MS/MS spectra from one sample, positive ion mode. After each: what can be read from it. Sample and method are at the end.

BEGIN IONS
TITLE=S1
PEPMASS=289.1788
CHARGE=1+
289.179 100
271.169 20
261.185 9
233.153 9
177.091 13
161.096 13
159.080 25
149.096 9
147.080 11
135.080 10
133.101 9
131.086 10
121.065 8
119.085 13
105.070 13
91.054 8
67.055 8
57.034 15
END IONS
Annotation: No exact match. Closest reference: FA 18:4;O ([M+H-H2O]+ 275.2006), shifted by +13.9793 (+O -H2). Ion formula C18H25O3+. Treat the relationship as a lead only. Elutes at 4.8 min.
Peak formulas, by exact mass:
- 57.034 C3H5O+
- 67.055 C5H7+
- 91.054 C7H7+
- 105.070 C8H9+
- 119.085 C9H11+
- 121.065 C8H9O+
- 131.086 C10H11+
- 133.101 C10H13+
- 135.080 C9H11O+
- 147.080 C10H11O+
- 149.096 C10H13O+
- 159.080 C11H11O+
- 161.096 C11H13O+
- 177.091 C11H13O2+
- 233.153 C15H21O2+
- 271.169 C18H23O2+
- 289.179 C18H25O3+ (precursor)

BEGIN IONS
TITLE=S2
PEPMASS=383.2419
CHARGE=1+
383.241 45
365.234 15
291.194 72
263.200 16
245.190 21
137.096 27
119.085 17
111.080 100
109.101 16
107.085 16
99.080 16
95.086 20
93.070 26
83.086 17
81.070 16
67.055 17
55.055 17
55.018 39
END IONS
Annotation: Composition C21H35O6+; not identified further. Confidence 0.95. Elutes at 4.8 min.
Peak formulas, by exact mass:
- 55.018 C3H3O+
- 55.055 C4H7+
- 67.055 C5H7+
- 81.070 C6H9+
- 83.086 C6H11+
- 93.070 C7H9+
- 95.086 C7H11+
- 99.080 C6H11O+
- 107.085 C8H11+
- 109.101 C8H13+
- 111.080 C7H11O+
- 119.085 C9H11+
- 137.096 C9H13O+
- 245.190 C17H25O+
- 263.200 C17H27O2+
- 291.194 C18H27O3+
- 383.241 C21H35O6+ (precursor)

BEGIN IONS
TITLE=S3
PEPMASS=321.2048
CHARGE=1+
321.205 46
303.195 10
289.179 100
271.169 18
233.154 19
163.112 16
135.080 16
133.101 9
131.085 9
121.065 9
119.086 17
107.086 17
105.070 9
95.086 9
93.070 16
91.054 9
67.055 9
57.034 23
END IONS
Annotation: Composition C19H29O4+; not identified further. Confidence 1.00. Elutes at 4.8 min.
Possible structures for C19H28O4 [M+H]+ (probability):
- CCC(=O)C=CC1=C(CCCCCCCC(=O)OC)C(=O)CC1 (11%)
- CCC1=C(C=CC(=O)CCCCCCCC(=O)OC)CCC1=O (8%)
- not listed (81%)
Peak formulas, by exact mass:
- 57.034 C3H5O+
- 67.055 C5H7+
- 91.054 C7H7+
- 93.070 C7H9+
- 95.086 C7H11+
- 105.070 C8H9+
- 107.086 C8H11+
- 119.086 C9H11+
- 121.065 C8H9O+
- 131.085 C10H11+
- 133.101 C10H13+
- 135.080 C9H11O+
- 163.112 C11H15O+
- 233.154 C15H21O2+
- 271.169 C18H23O2+
- 289.179 C18H25O3+
- 303.195 C19H27O3+
- 321.205 C19H29O4+ (precursor)

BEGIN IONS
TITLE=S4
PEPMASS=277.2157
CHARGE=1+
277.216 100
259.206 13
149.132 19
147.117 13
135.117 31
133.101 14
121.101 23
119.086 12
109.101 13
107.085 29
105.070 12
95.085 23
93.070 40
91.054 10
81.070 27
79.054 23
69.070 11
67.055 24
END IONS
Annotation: Composition C18H29O2+; not identified further. Confidence 1.00. Elutes at 4.8 min.
Peak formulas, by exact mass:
- 67.055 C5H7+
- 69.070 C5H9+
- 79.054 C6H7+
- 81.070 C6H9+
- 91.054 C7H7+
- 93.070 C7H9+
- 95.085 C7H11+
- 105.070 C8H9+
- 107.085 C8H11+
- 109.101 C8H13+
- 119.086 C9H11+
- 121.101 C9H13+
- 133.101 C10H13+
- 135.117 C10H15+
- 147.117 C11H15+
- 149.132 C11H17+
- 259.206 C18H27O+
- 277.216 C18H29O2+ (precursor)

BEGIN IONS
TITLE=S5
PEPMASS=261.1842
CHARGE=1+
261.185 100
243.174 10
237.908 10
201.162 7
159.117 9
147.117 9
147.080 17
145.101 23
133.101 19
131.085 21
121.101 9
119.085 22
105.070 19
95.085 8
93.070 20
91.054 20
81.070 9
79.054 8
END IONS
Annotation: Composition C17H25O2+; not identified further. Confidence 1.00. Elutes at 4.8 min.
Peak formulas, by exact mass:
- 79.054 C6H7+
- 81.070 C6H9+
- 91.054 C7H7+
- 93.070 C7H9+
- 95.085 C7H11+
- 105.070 C8H9+
- 119.085 C9H11+
- 121.101 C9H13+
- 131.085 C10H11+
- 133.101 C10H13+
- 145.101 C11H13+
- 147.080 C10H11O+
- 147.117 C11H15+
- 159.117 C12H15+
- 243.174 C17H23O+
- 261.185 C17H25O2+ (precursor)

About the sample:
Organism: Mus musculus
Mass spectrometer: Q Exactive
Material: kidney
Extract: methanol-water (1:1)
Method: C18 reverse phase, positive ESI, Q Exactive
Sex: female
Title: ABX 3D Mouse Plates 17-21
Tags: Antibiotics, mouse models
